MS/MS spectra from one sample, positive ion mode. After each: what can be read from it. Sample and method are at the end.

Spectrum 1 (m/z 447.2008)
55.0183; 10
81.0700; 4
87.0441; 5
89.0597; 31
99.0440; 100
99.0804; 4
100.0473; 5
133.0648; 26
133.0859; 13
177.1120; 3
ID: The ion is C24H31O8+. Retention 3.4 min.
Peaks:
- m/z 55.0183 C3H3O+
- m/z 87.0441 C4H7O2+
- m/z 89.0597 C4H9O2+
- m/z 99.0440 C5H7O2+
- m/z 133.0648 C9H9O+

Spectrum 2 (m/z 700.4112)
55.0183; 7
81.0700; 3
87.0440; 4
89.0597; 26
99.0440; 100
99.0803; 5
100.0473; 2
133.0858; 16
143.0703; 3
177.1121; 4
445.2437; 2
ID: C32H62NO15+; most likely C32H58O15 as [M+NH4]+. No structure assigned. Class: Carboxylic acids and derivatives. Retention 3.4 min.
Peaks:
- m/z 55.0183 C3H3O+
- m/z 89.0597 C4H9O2+
- m/z 99.0440 C5H7O2+
- m/z 99.0803 C6H11O+

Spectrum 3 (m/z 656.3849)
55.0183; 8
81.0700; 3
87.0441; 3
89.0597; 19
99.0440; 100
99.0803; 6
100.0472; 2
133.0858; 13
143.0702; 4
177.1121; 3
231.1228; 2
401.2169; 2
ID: C30H58NO14+; most likely C30H54O14 as [M+NH4]+. No structure assigned. Class: Carboxylic acids and derivatives. Retention 3.4 min.
Peaks:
- m/z 55.0183 C3H3O+
- m/z 89.0597 C4H9O2+
- m/z 99.0440 C5H7O2+
- m/z 99.0803 C6H11O+
- m/z 143.0702 C7H11O3+

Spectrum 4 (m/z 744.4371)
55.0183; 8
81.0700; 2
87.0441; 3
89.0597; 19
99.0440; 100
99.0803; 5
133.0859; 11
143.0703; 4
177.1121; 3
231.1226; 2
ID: C34H66NO16+; most likely C34H62O16 as [M+NH4]+. No structure assigned. Retention 3.4 min.
Peaks:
- m/z 55.0183 C3H3O+
- m/z 89.0597 C4H9O2+
- m/z 99.0440 C5H7O2+
- m/z 99.0803 C6H11O+

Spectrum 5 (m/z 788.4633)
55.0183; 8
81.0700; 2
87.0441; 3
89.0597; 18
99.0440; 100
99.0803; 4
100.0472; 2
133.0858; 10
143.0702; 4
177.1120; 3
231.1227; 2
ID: C36H70NO17+; most likely C36H66O17 as [M+NH4]+. No structure assigned. Retention 3.4 min.
Peaks:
- m/z 55.0183 C3H3O+
- m/z 89.0597 C4H9O2+
- m/z 99.0440 C5H7O2+
- m/z 99.0803 C6H11O+
- m/z 143.0702 C7H11O3+

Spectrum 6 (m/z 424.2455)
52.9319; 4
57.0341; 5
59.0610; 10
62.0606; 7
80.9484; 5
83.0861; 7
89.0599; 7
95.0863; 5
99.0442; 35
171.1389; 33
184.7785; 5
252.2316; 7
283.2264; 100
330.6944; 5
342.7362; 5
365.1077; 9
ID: LPE 14:1, C19H38NO7P, [M+H]+; lysophosphatidylethanolamine by its class-specific fragments. Retention 3.6 min.
Peaks:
- m/z 57.0341 C3H5O+
- m/z 62.0606 C2H8NO+
- m/z 83.0861 C6H11+
- m/z 89.0599 C4H9O2+
- m/z 95.0863 C7H11+
- m/z 99.0442 C5H7O2+
- m/z 171.1389 C10H19O2+
- m/z 252.2316 C16H30NO+
- m/z 283.2264 C17H31O3+

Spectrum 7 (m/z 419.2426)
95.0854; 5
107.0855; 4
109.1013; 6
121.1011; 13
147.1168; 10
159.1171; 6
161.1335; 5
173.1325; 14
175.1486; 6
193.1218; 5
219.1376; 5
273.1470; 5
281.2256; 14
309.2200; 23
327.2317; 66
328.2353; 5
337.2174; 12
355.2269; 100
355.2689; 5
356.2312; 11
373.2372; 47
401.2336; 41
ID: The ion is C24H35O6+. Retention 3.7 min.
Peaks:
- m/z 95.0854 C7H11+
- m/z 109.1013 C8H13+
- m/z 121.1011 C9H13+
- m/z 147.1168 C11H15+
- m/z 159.1171 C12H15+
- m/z 173.1325 C13H17+
- m/z 175.1486 C13H19+
- m/z 193.1218 C12H17O2+
- m/z 219.1376 C14H19O2+
- m/z 281.2256 C21H29+
- m/z 309.2200 C22H29O+
- m/z 327.2317 C22H31O2+ loss of C2H4O4
- m/z 337.2174 C23H29O2+ loss of CH6O4
- m/z 355.2269 C23H31O3+ loss of CH2O2 + H2O
- m/z 373.2372 C23H33O4+ loss of CH2O2
- m/z 401.2336 C24H33O5+ loss of H2O

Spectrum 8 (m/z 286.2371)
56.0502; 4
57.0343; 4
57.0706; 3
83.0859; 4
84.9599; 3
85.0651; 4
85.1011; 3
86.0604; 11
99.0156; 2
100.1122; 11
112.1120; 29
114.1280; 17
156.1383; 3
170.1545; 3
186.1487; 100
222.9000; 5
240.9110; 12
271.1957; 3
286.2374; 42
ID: Ion formula probably C16H32NO3+. Retention 4.3 min.
Peaks:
- m/z 56.0502 C3H6N+
- m/z 83.0859 C6H11+
- m/z 85.0651 C5H9O+
- m/z 86.0604 C4H8NO+
- m/z 100.1122 C6H14N+
- m/z 112.1120 C7H14N+
- m/z 114.1280 C7H16N+
- m/z 186.1487 C10H20NO2+
- m/z 286.2374 C16H32NO3+ (precursor)

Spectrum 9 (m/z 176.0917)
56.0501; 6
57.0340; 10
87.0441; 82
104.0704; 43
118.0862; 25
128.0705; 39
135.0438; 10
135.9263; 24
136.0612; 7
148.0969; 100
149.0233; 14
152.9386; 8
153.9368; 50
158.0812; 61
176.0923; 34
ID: The ion is C7H14NO4+. Retention 4.3 min.
Peaks:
- m/z 56.0501 C3H6N+
- m/z 57.0340 C3H5O+
- m/z 87.0441 C4H7O2+ loss of C3H7NO2
- m/z 104.0704 C4H10NO2+ loss of C3H4O2
- m/z 118.0862 C5H12NO2+ loss of C2H2O2
- m/z 128.0705 C6H10NO2+ loss of CH4O2
- m/z 136.0612 C4H10NO4+ loss of C3H4
- m/z 148.0969 C6H14NO3+ loss of CO
- m/z 158.0812 C7H12NO3+ loss of H2O
- m/z 176.0923 C7H14NO4+ (precursor)

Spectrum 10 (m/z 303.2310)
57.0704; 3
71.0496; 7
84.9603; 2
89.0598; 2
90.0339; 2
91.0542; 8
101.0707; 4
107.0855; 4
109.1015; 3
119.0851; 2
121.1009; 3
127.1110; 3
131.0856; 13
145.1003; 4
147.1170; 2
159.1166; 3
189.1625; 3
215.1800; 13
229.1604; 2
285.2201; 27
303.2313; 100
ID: The ion is C20H31O2+. Class: Prenol lipids. Retention 4.8 min.
Peaks:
- m/z 57.0704 C4H9+
- m/z 71.0496 C4H7O+
- m/z 91.0542 C7H7+
- m/z 107.0855 C8H11+
- m/z 109.1015 C8H13+
- m/z 119.0851 C9H11+
- m/z 121.1009 C9H13+
- m/z 127.1110 C8H15O+
- m/z 131.0856 C10H11+
- m/z 145.1003 C11H13+
- m/z 147.1170 C11H15+
- m/z 159.1166 C12H15+
- m/z 215.1800 C16H23+ loss of C4H8O2
- m/z 285.2201 C20H29O+ loss of H2O
- m/z 303.2313 C20H31O2+ (precursor)

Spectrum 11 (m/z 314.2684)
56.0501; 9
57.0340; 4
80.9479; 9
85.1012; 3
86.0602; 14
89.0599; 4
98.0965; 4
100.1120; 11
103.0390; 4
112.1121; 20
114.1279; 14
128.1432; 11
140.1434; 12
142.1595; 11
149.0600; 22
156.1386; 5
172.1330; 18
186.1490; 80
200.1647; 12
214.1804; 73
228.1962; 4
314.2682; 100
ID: The ion is C18H36NO3+. Retention 4.9 min.
Peaks:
- m/z 56.0501 C3H6N+
- m/z 57.0340 C3H5O+
- m/z 85.1012 C6H13+
- m/z 86.0602 C4H8NO+
- m/z 98.0965 C6H12N+
- m/z 100.1120 C6H14N+
- m/z 103.0390 C4H7O3+
- m/z 112.1121 C7H14N+
- m/z 114.1279 C7H16N+
- m/z 128.1432 C8H18N+
- m/z 140.1434 C9H18N+
- m/z 142.1595 C9H20N+
- m/z 156.1386 C9H18NO+
- m/z 172.1330 C9H18NO2+
- m/z 186.1490 C10H20NO2+
- m/z 200.1647 C11H22NO2+
- m/z 214.1804 C12H24NO2+
- m/z 228.1962 C13H26NO2+ loss of C5H10O
- m/z 314.2682 C18H36NO3+ (precursor)

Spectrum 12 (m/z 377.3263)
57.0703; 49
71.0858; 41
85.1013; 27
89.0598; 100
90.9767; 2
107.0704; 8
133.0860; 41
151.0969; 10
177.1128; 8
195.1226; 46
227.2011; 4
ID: The ion is C21H45O5+. Class: Organooxygen compounds. Retention 5.0 min.
Peaks:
- m/z 57.0703 C4H9+
- m/z 71.0858 C5H11+
- m/z 85.1013 C6H13+
- m/z 107.0704 C4H11O3+
- m/z 151.0969 C6H15O4+
- m/z 195.1226 C8H19O5+

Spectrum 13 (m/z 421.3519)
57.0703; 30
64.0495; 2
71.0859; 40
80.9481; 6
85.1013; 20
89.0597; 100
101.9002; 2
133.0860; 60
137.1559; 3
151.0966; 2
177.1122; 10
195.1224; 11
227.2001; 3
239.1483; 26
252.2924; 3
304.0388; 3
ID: C23H49O6+; most likely C23H48O6 as [M+H]+. No structure assigned. Class: Organooxygen compounds. Retention 5.0 min.
Ranked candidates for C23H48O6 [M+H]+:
- 2-[2-[2-[2-(2-tridecoxyethoxy)ethoxy]ethoxy]ethoxy]ethanol, CCCCCCCCCCCCCOCCOCCOCCOCCOCCO: 0.48
- other: 0.52
Peaks:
- m/z 57.0703 C4H9+
- m/z 71.0859 C5H11+
- m/z 85.1013 C6H13+
- m/z 195.1224 C8H19O5+
- m/z 239.1483 C10H23O6+

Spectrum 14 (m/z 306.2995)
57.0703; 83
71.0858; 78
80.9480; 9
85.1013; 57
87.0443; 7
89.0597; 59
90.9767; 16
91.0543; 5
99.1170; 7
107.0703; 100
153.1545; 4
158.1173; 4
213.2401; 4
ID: C17H40NO3+; most likely C17H36O3 as [M+NH4]+. No structure assigned. Class: Organooxygen compounds. Retention 5.1 min.
Ranked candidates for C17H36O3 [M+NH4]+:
- 2-(2-tridecoxyethoxy)ethanol, CCCCCCCCCCCCCOCCOCCO: 0.16
- other: 0.84
Peaks:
- m/z 57.0703 C4H9+
- m/z 71.0858 C5H11+
- m/z 85.1013 C6H13+
- m/z 87.0443 C4H7O2+
- m/z 99.1170 C7H15+
- m/z 107.0703 C4H11O3+

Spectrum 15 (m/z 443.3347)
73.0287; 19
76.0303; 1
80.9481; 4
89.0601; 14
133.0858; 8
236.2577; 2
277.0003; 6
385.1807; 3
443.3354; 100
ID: C23H48NaO6+; most likely C23H48O6 as [M+Na]+. No structure assigned. Class: Organooxygen compounds. This ion alone may not settle the call. Retention 5.2 min.
Peaks:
- m/z 73.0287 C3H5O2+
- m/z 443.3354 C23H48NaO6+ (precursor)

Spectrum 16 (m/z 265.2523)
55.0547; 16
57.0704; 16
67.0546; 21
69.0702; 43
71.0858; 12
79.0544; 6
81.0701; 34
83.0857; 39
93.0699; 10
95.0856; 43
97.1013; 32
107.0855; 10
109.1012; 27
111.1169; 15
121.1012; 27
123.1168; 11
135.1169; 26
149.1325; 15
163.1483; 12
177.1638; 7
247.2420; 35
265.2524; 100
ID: The ion is C18H33O+. Class: Fatty Acyls. Retention 5.3 min.
Peaks:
- m/z 55.0547 C4H7+
- m/z 57.0704 C4H9+
- m/z 67.0546 C5H7+
- m/z 69.0702 C5H9+
- m/z 71.0858 C5H11+
- m/z 79.0544 C6H7+
- m/z 81.0701 C6H9+
- m/z 83.0857 C6H11+
- m/z 93.0699 C7H9+
- m/z 95.0856 C7H11+
- m/z 97.1013 C7H13+
- m/z 107.0855 C8H11+
- m/z 109.1012 C8H13+
- m/z 111.1169 C8H15+
- m/z 121.1012 C9H13+
- m/z 123.1168 C9H15+
- m/z 135.1169 C10H15+
- m/z 149.1325 C11H17+
- m/z 163.1483 C12H19+
- m/z 177.1638 C13H21+ loss of C5H12O
- m/z 247.2420 C18H31+ loss of H2O
- m/z 265.2524 C18H33O+ (precursor)

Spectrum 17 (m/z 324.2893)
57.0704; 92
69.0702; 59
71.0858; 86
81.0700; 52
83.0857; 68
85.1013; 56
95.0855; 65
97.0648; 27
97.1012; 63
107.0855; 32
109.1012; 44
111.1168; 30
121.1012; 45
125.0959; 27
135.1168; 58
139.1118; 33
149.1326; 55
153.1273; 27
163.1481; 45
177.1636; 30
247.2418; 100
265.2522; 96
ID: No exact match. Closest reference: FA 18:1 amide ([M+H]+ 282.2791), shifted by +42.0106 (+C2H2O). (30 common, 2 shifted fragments) That gives C20H37NO2 ([M+H]+). Reads as an acetyl group added. Treat the relationship as a lead only. Retention 5.3 min.
Peaks:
- m/z 57.0704 C4H9+
- m/z 69.0702 C5H9+
- m/z 71.0858 C5H11+
- m/z 81.0700 C6H9+
- m/z 83.0857 C6H11+
- m/z 85.1013 C6H13+
- m/z 95.0855 C7H11+
- m/z 97.0648 C6H9O+
- m/z 97.1012 C7H13+
- m/z 107.0855 C8H11+
- m/z 109.1012 C8H13+
- m/z 111.1168 C8H15+
- m/z 121.1012 C9H13+
- m/z 125.0959 C8H13O+
- m/z 135.1168 C10H15+
- m/z 139.1118 C9H15O+
- m/z 149.1326 C11H17+
- m/z 153.1273 C10H17O+
- m/z 163.1481 C12H19+
- m/z 177.1636 C13H21+
- m/z 247.2418 C18H31+ loss of C2H7NO2
- m/z 265.2522 C18H33O+ loss of C2H5NO

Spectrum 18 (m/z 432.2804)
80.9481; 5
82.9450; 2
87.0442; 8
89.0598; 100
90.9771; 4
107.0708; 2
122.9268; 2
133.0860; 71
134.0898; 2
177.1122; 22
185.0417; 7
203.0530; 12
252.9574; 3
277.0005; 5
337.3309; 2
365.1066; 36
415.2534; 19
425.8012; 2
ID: Nonaethylene glycol, OCCOCCOCCOCCOCCOCCOCCOCCOCCO or a close isomer (C18H38O10, [M+NH4]+). Class: Organooxygen compounds. Retention 5.4 min.
Ranked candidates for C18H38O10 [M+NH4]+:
- Nonaethylene glycol, OCCOCCOCCOCCOCCOCCOCCOCCOCCO: 0.39
- other: 0.61
Peaks:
- m/z 87.0442 C4H7O2+
- m/z 89.0598 C4H9O2+
- m/z 177.1122 C8H17O4+
- m/z 415.2534 C18H39O10+ loss of NH3

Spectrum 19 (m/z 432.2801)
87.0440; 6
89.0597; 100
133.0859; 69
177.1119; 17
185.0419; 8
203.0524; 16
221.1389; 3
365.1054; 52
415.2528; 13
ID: Nonaethylene glycol, OCCOCCOCCOCCOCCOCCOCCOCCOCCO or a close isomer (C18H38O10, [M+NH4]+). Class: Organooxygen compounds. Retention 5.8 min.
Ranked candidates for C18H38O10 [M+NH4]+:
- Nonaethylene glycol, OCCOCCOCCOCCOCCOCCOCCOCCOCCO: 0.39
- other: 0.61
Peaks:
- m/z 87.0440 C4H7O2+
- m/z 89.0597 C4H9O2+
- m/z 177.1119 C8H17O4+
- m/z 415.2528 C18H39O10+ loss of NH3

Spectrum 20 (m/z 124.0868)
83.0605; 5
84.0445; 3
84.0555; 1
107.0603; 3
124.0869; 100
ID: The ion is C6H10N3+. Class: Diazines. Retention 6.8 min.
Peaks:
- m/z 83.0605 C4H7N2+ loss of C2H3N
- m/z 84.0555 C3H6N3+ loss of C3H4
- m/z 107.0603 C6H7N2+ loss of NH3
- m/z 124.0869 C6H10N3+ (precursor)

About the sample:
Source given for the study: environmental samples
Acquired on: Q Exactive
Study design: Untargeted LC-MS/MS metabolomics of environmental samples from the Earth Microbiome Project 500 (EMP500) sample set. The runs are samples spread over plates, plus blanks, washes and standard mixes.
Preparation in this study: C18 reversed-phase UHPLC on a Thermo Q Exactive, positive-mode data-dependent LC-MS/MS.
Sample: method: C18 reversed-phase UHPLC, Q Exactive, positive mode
Data set: EMP 500 Metabolomics
